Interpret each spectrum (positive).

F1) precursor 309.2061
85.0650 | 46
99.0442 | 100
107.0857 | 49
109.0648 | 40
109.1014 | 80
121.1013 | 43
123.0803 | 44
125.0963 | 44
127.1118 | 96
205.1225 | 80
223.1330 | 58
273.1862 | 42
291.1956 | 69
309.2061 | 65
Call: Composition C18H29O4+; not identified further. Observed at 3.8 min.
Fragment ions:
  309.2061 = precursor
  291.1956 = C18H27O3+ loss of H2O
  273.1862 = C18H25O2+ loss of 2 H2O
  223.1330 = C13H19O3+ loss of C5H10O
  205.1225 = C13H17O2+
  127.1118 = C8H15O+
  125.0963 = C8H13O+
  121.1013 = C9H13+
  109.1014 = C8H13+
  109.0648 = C7H9O+
  107.0857 = C8H11+
  99.0442 = C5H7O2+
  85.0650 = C5H9O+

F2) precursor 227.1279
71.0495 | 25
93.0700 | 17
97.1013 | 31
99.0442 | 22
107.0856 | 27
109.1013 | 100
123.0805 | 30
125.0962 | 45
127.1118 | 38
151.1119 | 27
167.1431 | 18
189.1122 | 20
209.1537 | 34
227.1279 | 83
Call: Composition C12H19O4+; not identified further. Possibly formed in the source. Observed at 3.8 min.
Fragment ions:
  227.1279 = precursor
  189.1122 = C9H17O4+ loss of C3H2
  151.1119 = C10H15O+ loss of C2H4O3
  127.1118 = C8H15O+
  125.0962 = C8H13O+
  109.1013 = C8H13+
  107.0856 = C8H11+
  99.0442 = C5H7O2+
  97.1013 = C7H13+
  93.0700 = C7H9+
  71.0495 = C4H7O+

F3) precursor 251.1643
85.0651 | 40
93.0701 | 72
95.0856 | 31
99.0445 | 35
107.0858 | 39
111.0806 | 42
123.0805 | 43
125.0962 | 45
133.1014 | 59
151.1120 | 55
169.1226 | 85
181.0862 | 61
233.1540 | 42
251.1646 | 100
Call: Composition C15H23O3+; not identified further. Observed at 3.8 min.
Fragment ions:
  251.1646 = precursor
  233.1540 = C15H21O2+ loss of H2O
  181.0862 = C10H13O3+ loss of C5H10
  169.1226 = C10H17O2+ loss of C5H6O
  151.1120 = C10H15O+
  133.1014 = C10H13+
  125.0962 = C8H13O+
  111.0806 = C7H11O+
  107.0858 = C8H11+
  99.0445 = C5H7O2+
  95.0856 = C7H11+
  93.0701 = C7H9+
  85.0651 = C5H9O+

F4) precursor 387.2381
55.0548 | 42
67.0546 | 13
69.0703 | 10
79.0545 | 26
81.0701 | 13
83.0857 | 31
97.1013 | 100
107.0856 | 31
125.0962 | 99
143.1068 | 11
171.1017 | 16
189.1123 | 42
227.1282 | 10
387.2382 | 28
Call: Composition C20H35O7+; not identified further. Observed at 3.8 min.
Fragment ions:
  387.2382 = precursor
  227.1282 = C12H19O4+
  189.1123 = C9H17O4+
  171.1017 = C9H15O3+
  143.1068 = C8H15O2+
  125.0962 = C8H13O+
  107.0856 = C8H11+
  97.1013 = C7H13+
  83.0857 = C6H11+
  81.0701 = C6H9+
  79.0545 = C6H7+
  69.0703 = C5H9+
  67.0546 = C5H7+
  55.0548 = C4H7+

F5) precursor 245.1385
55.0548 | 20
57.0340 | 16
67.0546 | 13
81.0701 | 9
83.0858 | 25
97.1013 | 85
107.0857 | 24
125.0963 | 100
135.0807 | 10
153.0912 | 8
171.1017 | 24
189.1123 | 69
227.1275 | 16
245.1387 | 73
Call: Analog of Diethyl 2-methyl-3-oxosuccinate (CCOC(=O)C(=O)C(C)C(=O)OCC); mass difference +42.0470, +C3H6. Formula C12H20O5, [M+H]+. Treat the relationship as a lead only. Observed at 3.8 min.
Fragment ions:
  245.1387 = precursor
  189.1123 = C9H17O4+ loss of C3H4O
  171.1017 = C9H15O3+ loss of C3H6O2
  153.0912 = C9H13O2+ loss of C3H8O3
  135.0807 = C9H11O+
  125.0963 = C8H13O+
  107.0857 = C8H11+
  97.1013 = C7H13+
  83.0858 = C6H11+
  81.0701 = C6H9+
  67.0546 = C5H7+
  57.0340 = C3H5O+
  55.0548 = C4H7+

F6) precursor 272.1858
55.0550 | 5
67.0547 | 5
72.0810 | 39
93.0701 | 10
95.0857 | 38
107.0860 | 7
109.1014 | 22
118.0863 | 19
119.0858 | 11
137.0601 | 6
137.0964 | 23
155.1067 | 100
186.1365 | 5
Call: Ion C14H26NO4+, likely [M+H]+ of C14H25NO4; structure open. Likely class: Carboxylic acids and derivatives. Observed at 3.8 min.
Fragment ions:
  155.1067 = C9H15O2+
  137.0964 = C9H13O+
  137.0601 = C8H9O2+
  119.0858 = C9H11+
  118.0863 = C5H12NO2+
  109.1014 = C8H13+
  107.0860 = C8H11+
  95.0857 = C7H11+
  93.0701 = C7H9+
  72.0810 = C4H10N+
  67.0547 = C5H7+
  55.0550 = C4H7+

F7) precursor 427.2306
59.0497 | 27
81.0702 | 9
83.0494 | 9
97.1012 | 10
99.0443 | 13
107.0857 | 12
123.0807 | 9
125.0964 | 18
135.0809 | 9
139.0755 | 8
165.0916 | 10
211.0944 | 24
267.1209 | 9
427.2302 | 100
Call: Ion C20H36NaO8+, likely [M+Na]+ of C20H36O8; structure open. Observed at 3.8 min.
Fragment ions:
  427.2302 = precursor
  267.1209 = C12H20NaO5+
  211.0944 = C9H16NaO4+
  165.0916 = C10H13O2+
  139.0755 = C8H11O2+
  135.0809 = C9H11O+
  125.0964 = C8H13O+
  107.0857 = C8H11+
  99.0443 = C5H7O2+
  97.1012 = C7H13+
  83.0494 = C5H7O+
  81.0702 = C6H9+
  59.0497 = C3H7O+

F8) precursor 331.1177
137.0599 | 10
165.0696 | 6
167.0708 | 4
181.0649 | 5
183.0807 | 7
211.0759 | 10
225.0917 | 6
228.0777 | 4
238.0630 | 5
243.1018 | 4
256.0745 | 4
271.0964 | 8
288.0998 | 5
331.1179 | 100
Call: Ion C18H19O6+, likely [M+H]+ of C18H18O6; structure open. Observed at 3.8 min.
Fragment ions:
  331.1179 = precursor
  288.0998 = C16H16O5+•
  271.0964 = C16H15O4+ loss of C2H4O2
  243.1018 = C15H15O3+ loss of C3H4O3
  238.0630 = C15H10O3+•
  228.0777 = C14H12O3+•
  225.0917 = C15H13O2+
  211.0759 = C14H11O2+
  183.0807 = C13H11O+
  181.0649 = C13H9O+
  167.0708 = C9H11O3+
  165.0696 = C13H9+
  137.0599 = C8H9O2+

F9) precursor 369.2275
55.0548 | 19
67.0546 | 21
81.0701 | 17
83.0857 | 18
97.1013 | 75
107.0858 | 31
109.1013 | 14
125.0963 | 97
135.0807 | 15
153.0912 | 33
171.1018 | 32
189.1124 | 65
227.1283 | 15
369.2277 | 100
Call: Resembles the [M+H-H2O]+ spectrum of 2-[5-[2-[2-[5-(2-oxopropyl)oxolan-2-yl]propanoyloxy]butyl]oxolan-2-yl]propanoic acid (CCC(CC1CCC(C(C)C(=O)O)O1)OC(=O)C(C)C1CCC(CC(C)=O)O1, m/z 381.2272); the precursor differs by -C. That gives C20H33O6+. The link is tentative. Observed at 3.9 min.
Fragment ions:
  369.2277 = precursor
  189.1124 = C9H17O4+
  171.1018 = C9H15O3+
  153.0912 = C9H13O2+
  135.0807 = C9H11O+
  125.0963 = C8H13O+
  109.1013 = C8H13+
  107.0858 = C8H11+
  97.1013 = C7H13+
  83.0857 = C6H11+
  81.0701 = C6H9+
  67.0546 = C5H7+
  55.0548 = C4H7+

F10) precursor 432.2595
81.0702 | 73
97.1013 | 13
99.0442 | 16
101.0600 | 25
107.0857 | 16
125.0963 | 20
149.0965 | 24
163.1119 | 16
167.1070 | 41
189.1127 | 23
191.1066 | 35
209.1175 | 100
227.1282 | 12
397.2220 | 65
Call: Ion C21H38NO8+, likely [M+NH4]+ of C21H34O8; structure open. Observed at 3.9 min.
Fragment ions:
  397.2220 = C21H33O7+ loss of H2O + NH3
  227.1282 = C12H19O4+
  209.1175 = C12H17O3+
  191.1066 = C12H15O2+
  189.1127 = C9H17O4+
  167.1070 = C10H15O2+
  163.1119 = C11H15O+
  149.0965 = C10H13O+
  125.0963 = C8H13O+
  107.0857 = C8H11+
  101.0600 = C5H9O2+
  99.0442 = C5H7O2+
  97.1013 = C7H13+
  81.0702 = C6H9+

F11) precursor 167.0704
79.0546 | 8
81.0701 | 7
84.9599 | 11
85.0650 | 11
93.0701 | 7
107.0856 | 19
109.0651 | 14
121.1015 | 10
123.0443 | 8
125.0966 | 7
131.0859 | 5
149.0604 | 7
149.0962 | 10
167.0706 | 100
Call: Composition C9H11O3+; not identified further. Possibly formed in the source. Observed at 3.9 min.
Fragment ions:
  167.0706 = precursor
  149.0604 = C9H9O2+ loss of H2O
  123.0443 = C7H7O2+ loss of C2H4O
  109.0651 = C7H9O+ loss of C2H2O2
  93.0701 = C7H9+ loss of C2H2O3
  85.0650 = C5H9O+ loss of C4H2O2
  81.0701 = C6H9+ loss of C3H2O3
  79.0546 = C6H7+ loss of C3H4O3

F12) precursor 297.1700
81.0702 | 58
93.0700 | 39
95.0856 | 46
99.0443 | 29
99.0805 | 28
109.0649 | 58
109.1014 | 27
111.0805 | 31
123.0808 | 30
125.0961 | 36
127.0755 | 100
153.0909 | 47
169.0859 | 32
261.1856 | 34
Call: Composition C16H25O5+; not identified further. Observed at 3.9 min.
Fragment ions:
  169.0859 = C9H13O3+
  153.0909 = C9H13O2+
  127.0755 = C7H11O2+
  125.0961 = C8H13O+
  111.0805 = C7H11O+
  109.1014 = C8H13+
  109.0649 = C7H9O+
  99.0805 = C6H11O+
  99.0443 = C5H7O2+
  95.0856 = C7H11+
  93.0700 = C7H9+
  81.0702 = C6H9+

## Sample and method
Source: Homo sapiens
Mass spectrometer: Q Exactive
Sample: material: skin swab
Title: Pharm vs Control Skin study
